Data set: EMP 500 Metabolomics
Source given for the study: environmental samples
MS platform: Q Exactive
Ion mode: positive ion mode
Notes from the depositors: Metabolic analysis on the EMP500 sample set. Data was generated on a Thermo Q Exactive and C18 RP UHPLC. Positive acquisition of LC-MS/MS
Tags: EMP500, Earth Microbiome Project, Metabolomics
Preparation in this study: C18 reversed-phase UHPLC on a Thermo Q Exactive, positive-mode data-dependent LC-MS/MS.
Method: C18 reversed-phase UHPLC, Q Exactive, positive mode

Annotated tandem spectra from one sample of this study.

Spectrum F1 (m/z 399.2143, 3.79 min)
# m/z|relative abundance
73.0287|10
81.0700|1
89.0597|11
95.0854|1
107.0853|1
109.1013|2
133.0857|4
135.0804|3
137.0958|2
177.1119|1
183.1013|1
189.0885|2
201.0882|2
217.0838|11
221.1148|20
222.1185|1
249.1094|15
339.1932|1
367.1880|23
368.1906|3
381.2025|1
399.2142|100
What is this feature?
Likely formula C22H32O5 ([M+Na]+, ion C22H32NaO5+). Confidence 0.96.
Peaks:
- 399.2142 C22H32NaO5+ (precursor)
- 381.2025 C22H30NaO4+ loss of H2O
- 367.1880 C21H28NaO4+ loss of CH4O
- 339.1932 C20H28NaO3+ loss of C2H4O2
- 249.1094 C12H18NaO4+
- 221.1148 C11H18NaO3+
- 217.0838 C11H14NaO3+
- 201.0882 C11H14NaO2+
- 189.0885 C10H14NaO2+
- 183.1013 C10H15O3+
- 137.0958 C9H13O+
- 135.0804 C9H11O+
- 109.1013 C8H13+
- 107.0853 C8H11+
- 95.0854 C7H11+
- 81.0700 C6H9+
- 73.0287 C3H5O2+

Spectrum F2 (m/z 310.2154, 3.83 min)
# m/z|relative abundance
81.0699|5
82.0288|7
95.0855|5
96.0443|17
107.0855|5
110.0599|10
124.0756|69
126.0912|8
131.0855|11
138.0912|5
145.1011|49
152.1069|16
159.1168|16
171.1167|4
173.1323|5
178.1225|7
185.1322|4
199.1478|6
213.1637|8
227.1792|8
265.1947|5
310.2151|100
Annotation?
Ion formula C21H28NO+; adduct and structure open. Confidence 1.00.
Peaks:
- 310.2151 C21H28NO+ (precursor)
- 265.1947 C20H25+ loss of CH3NO
- 227.1792 C17H23+ loss of C4H5NO
- 213.1637 C16H21+ loss of C5H7NO
- 199.1478 C15H19+
- 185.1322 C14H17+
- 178.1225 C11H16NO+
- 173.1323 C13H17+
- 171.1167 C13H15+
- 159.1168 C12H15+
- 152.1069 C9H14NO+
- 145.1011 C11H13+
- 138.0912 C8H12NO+
- 131.0855 C10H11+
- 126.0912 C7H12NO+
- 124.0756 C7H10NO+
- 110.0599 C6H8NO+
- 107.0855 C8H11+
- 96.0443 C5H6NO+
- 95.0855 C7H11+
- 82.0288 C4H4NO+
- 81.0699 C6H9+

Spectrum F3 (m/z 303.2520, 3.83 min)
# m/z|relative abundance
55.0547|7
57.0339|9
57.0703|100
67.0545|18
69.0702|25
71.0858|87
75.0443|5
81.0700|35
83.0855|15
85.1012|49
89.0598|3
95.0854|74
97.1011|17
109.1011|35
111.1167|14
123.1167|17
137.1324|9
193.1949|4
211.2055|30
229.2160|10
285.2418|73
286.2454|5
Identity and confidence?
C17H34O4, seen as [M+H]+: MG 14:0. The spectrum gives chain length, not branching or attachment site.
Peaks:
- 285.2418 C17H33O3+ loss of H2O
- 229.2160 C14H29O2+ loss of C3H6O2
- 211.2055 C14H27O+ loss of C3H8O3
- 193.1949 C14H25+
- 137.1324 C10H17+
- 123.1167 C9H15+
- 111.1167 C8H15+
- 109.1011 C8H13+
- 97.1011 C7H13+
- 95.0854 C7H11+
- 85.1012 C6H13+
- 83.0855 C6H11+
- 81.0700 C6H9+
- 75.0443 C3H7O2+
- 71.0858 C5H11+
- 69.0702 C5H9+
- 67.0545 C5H7+
- 57.0703 C4H9+
- 57.0339 C3H5O+
- 55.0547 C4H7+
